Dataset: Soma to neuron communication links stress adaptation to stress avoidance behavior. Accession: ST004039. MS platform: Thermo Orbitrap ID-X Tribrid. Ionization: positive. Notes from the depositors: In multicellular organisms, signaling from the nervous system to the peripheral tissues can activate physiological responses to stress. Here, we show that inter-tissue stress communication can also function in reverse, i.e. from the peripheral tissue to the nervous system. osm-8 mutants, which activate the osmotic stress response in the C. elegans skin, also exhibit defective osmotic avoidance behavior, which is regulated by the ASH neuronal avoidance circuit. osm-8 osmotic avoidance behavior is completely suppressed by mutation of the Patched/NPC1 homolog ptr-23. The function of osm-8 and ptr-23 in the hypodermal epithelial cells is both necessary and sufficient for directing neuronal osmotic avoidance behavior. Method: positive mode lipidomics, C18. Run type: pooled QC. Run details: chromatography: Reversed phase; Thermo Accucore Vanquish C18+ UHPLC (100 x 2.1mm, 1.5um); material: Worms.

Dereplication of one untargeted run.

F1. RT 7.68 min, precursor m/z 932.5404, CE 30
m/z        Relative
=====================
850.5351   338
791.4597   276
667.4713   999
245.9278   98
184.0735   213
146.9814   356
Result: Unassigned.

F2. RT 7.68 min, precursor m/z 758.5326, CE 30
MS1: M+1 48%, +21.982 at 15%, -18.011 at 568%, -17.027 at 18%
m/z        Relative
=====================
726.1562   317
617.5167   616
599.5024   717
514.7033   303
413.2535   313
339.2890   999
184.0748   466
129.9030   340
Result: Composition C41H77NO9P+; not identified further. Likely class: Glycerophospholipids. Confidence 0.98.
Peak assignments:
  184.0748 C12H10NO+
  339.2890 C21H39O3+
  599.5024 C39H67O4+

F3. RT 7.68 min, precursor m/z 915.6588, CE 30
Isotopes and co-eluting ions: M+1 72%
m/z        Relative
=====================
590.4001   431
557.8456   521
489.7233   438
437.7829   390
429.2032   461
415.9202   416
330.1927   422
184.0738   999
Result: Unknown.

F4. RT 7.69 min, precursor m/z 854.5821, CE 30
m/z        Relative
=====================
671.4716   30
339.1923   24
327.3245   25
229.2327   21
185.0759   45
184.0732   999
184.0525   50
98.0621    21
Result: Not annotated.

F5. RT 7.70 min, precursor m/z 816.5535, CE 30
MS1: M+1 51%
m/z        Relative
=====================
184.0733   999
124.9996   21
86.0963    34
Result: Ion formula probably C47H79NO8P+.
Peak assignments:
  184.0733 C5H15NO4P+

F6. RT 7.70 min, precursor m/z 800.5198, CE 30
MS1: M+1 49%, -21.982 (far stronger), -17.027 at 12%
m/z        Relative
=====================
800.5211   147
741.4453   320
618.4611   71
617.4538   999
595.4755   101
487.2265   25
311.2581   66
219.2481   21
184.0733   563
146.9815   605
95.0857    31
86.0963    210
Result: Likely formula C44H76NO8P ([M+Na]+, ion C44H76NNaO8P+). Likely class: Glycerophospholipids. Confidence 0.92.
Peak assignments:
  86.0963 C5H12N+
  146.9815 C2H5NaO4P+
  311.2581 C19H35O3+
  618.4611 C35H66NNaO4P+
  741.4453 C41H67NaO8P+
  800.5211 C44H76NNaO8P+ precursor

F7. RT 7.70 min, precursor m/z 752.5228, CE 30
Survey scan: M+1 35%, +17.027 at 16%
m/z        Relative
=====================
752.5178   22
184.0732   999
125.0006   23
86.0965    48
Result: [M+H]+ of PC 34:5, C42H74NO8P (rule-based lipid annotation). Sum composition; the individual chains are not resolved.
Peak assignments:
  86.0965 C5H12N+
  184.0732 C5H15NO4P+
  752.5178 C42H75NO8P+ precursor

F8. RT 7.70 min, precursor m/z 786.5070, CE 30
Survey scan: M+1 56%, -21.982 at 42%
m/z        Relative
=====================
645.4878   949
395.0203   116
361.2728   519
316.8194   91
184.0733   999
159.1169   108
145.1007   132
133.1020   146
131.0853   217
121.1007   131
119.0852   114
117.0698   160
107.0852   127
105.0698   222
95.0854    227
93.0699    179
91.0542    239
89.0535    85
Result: Composition C45H73NO8P+; not identified further. Likely class: Glycerophospholipids. Confidence 1.00.
Peak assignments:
  91.0542 C7H7+
  93.0699 C7H9+
  95.0854 C7H11+
  105.0698 C8H9+
  107.0852 C8H11+
  117.0698 C9H9+
  119.0852 C9H11+
  121.1007 C9H13+
  131.0853 C10H11+
  145.1007 C11H13+
  159.1169 C12H15+
  184.0733 C5H15NO4P+
  361.2728 C23H37O3+
  645.4878 C43H65O4+

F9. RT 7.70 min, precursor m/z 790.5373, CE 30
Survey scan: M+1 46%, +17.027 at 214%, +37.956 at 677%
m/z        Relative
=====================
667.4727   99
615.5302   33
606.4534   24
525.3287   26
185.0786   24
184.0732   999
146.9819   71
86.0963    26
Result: Ion formula probably C45H77NO8P+.
Peak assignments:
  184.0732 C5H15NO4P+

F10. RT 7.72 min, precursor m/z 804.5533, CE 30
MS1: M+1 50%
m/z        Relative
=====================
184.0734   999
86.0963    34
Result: [M+H]+ of PC 38:7, C46H78NO8P. Confidence 1.00.
Peak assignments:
  184.0734 C5H15NO4P+

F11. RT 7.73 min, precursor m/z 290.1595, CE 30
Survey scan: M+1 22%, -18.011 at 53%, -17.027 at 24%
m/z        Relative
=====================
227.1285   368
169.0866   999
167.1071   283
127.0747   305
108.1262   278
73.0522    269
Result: Composition C13H24NO6+; not identified further. Confidence 0.97.
Peak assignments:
  127.0747 C7H11O2+
  167.1071 C10H15O2+
  169.0866 C9H13O3+

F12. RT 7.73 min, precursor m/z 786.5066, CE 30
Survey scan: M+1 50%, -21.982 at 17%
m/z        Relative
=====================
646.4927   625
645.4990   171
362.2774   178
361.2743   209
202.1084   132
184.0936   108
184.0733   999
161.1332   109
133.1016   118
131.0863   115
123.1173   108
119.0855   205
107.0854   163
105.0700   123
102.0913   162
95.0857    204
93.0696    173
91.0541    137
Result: Composition C45H73NO8P+; not identified further. Likely class: Glycerophospholipids. Confidence 0.91.
Peak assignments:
  91.0541 C7H7+
  93.0696 C7H9+
  95.0857 C7H11+
  102.0913 C5H12NO+
  105.0700 C8H9+
  107.0854 C8H11+
  119.0855 C9H11+
  123.1173 C9H15+
  131.0863 C10H11+
  133.1016 C10H13+
  184.0733 C5H15NO4P+
  645.4990 C40H70O4P+

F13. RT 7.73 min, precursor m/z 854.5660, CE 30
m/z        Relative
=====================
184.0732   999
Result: Level 3: PC 42:10 | C50H80NO8P | [M+H]+.
Peak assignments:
  184.0732 C5H15NO4P+

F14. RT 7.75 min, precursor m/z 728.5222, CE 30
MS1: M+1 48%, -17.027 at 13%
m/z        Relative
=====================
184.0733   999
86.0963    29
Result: [M+H]+ of PC 32:3, C40H74NO8P. Confidence 0.97.
Peak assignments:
  184.0733 C5H15NO4P+

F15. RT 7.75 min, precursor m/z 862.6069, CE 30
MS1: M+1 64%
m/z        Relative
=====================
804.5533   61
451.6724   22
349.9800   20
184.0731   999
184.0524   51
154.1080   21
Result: Unknown.

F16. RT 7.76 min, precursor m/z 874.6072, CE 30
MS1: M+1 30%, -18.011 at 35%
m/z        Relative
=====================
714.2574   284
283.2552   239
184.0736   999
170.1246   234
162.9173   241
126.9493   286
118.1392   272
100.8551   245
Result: Unknown.

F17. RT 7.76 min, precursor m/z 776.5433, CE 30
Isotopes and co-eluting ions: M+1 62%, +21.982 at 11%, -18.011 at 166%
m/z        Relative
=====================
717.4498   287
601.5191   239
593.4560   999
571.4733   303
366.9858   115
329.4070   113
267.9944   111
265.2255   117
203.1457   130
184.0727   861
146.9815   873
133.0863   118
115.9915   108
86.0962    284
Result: Not annotated.

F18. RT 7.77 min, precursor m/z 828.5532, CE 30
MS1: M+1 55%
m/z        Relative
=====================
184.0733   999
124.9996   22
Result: Likely formula C48H78NO8P ([M+H]+, ion C48H79NO8P+). Likely class: Glycerophospholipids. Confidence 0.99.
Peak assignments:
  184.0733 C5H15NO4P+

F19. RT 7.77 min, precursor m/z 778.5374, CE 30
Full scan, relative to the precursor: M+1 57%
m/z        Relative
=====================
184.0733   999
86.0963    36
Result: Likely formula C44H76NO8P ([M+H]+, ion C44H77NO8P+). Likely class: Glycerophospholipids. Confidence 0.97.
Peak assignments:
  184.0733 C5H15NO4P+

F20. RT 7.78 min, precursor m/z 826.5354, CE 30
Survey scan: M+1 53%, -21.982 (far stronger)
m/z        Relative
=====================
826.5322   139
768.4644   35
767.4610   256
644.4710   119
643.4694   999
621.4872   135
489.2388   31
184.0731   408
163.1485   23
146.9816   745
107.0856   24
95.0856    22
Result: Likely formula C46H78NO8P ([M+Na]+, ion C46H78NNaO8P+). Likely class: Glycerophospholipids. Confidence 0.99.
Peak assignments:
  146.9816 C2H5NaO4P+
  621.4872 C41H65O4+
  767.4610 C43H69NaO8P+
  826.5322 C46H78NNaO8P+ precursor

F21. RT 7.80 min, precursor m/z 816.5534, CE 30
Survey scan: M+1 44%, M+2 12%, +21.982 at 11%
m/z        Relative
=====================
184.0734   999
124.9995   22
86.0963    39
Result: Ion formula probably C47H79NO8P+.
Peak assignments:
  184.0734 C5H15NO4P+

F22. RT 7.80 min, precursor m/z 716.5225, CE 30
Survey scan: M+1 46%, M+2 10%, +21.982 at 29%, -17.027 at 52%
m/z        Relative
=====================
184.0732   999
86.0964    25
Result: Likely formula C39H74NO8P ([M+H]+, ion C39H75NO8P+). Likely class: Glycerophospholipids. Confidence 0.97.
Peak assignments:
  184.0732 C5H15NO4P+

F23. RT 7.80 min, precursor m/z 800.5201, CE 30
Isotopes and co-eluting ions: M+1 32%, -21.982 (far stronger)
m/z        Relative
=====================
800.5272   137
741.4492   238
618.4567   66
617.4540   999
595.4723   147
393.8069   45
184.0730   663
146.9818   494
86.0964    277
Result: Likely formula C44H76NO8P ([M+Na]+, ion C44H76NNaO8P+). Likely class: Glycerophospholipids. Confidence 0.96.
Peak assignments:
  86.0964 C5H12N+
  146.9818 C2H5NaO4P+
  595.4723 C39H63O4+
  800.5272 C44H76NNaO8P+ precursor

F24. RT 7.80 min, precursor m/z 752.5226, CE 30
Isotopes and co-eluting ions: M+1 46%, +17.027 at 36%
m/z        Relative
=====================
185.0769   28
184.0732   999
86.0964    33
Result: Lipid: PC 34:5 (C42H74NO8P, [M+H]+). Sum composition; the individual chains are not resolved.
Peak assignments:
  184.0732 C5H15NO4P+

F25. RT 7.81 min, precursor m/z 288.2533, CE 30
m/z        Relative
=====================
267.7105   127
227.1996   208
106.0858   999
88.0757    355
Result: Lauryl diethanolamide, CCCCCCCCCCCC(=O)N(CCO)CCO or a close isomer (C16H33NO3, [M+H]+). Likely class: Fatty Acyls. Confidence 0.99.
Peak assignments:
  88.0757 C4H10NO+
  106.0858 C4H12NO2+
  227.1996 C14H27O2+
Ranked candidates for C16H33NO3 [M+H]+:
  Lauryl diethanolamide, CCCCCCCCCCCC(=O)N(CCO)CCO: 0.16
  not listed: 0.84

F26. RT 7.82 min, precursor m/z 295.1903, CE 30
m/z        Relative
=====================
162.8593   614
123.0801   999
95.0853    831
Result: Composition C17H27O4+; not identified further. Confidence 0.97.
Peak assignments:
  95.0853 C7H11+
  123.0801 C8H11O+

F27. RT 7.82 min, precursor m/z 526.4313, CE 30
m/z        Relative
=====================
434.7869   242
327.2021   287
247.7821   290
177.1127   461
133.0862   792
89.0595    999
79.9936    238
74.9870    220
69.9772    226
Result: Likely formula C27H56O8 ([M+NH4]+, ion C27H60NO8+). Likely class: Organooxygen compounds. Confidence 0.94.
Ranked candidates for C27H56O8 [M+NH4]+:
  CCCCCCCCCCCCCOCCOCCOCCOCCOCCOCCOCCO: 0.19
  CCCCCCCCCCCC(C)OCCOCCOCCOCCOCCOCCOCCO (in silico): 0.10
  not listed: 0.71

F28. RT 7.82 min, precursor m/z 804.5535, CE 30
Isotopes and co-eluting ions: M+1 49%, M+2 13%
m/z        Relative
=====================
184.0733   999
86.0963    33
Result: [M+H]+ of PC 38:7, C46H78NO8P. Confidence 1.00.
Peak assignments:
  184.0733 C5H15NO4P+

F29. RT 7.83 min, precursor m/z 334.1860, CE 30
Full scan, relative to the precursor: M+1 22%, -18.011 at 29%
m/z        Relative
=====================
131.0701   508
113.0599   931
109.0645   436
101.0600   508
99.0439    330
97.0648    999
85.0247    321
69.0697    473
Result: Composition C15H28NO7+; not identified further. Confidence 0.97.
Peak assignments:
  69.0697 C5H9+
  97.0648 C6H9O+
  99.0439 C5H7O2+
  101.0600 C5H9O2+
  109.0645 C7H9O+
  113.0599 C6H9O2+
  131.0701 C6H11O3+
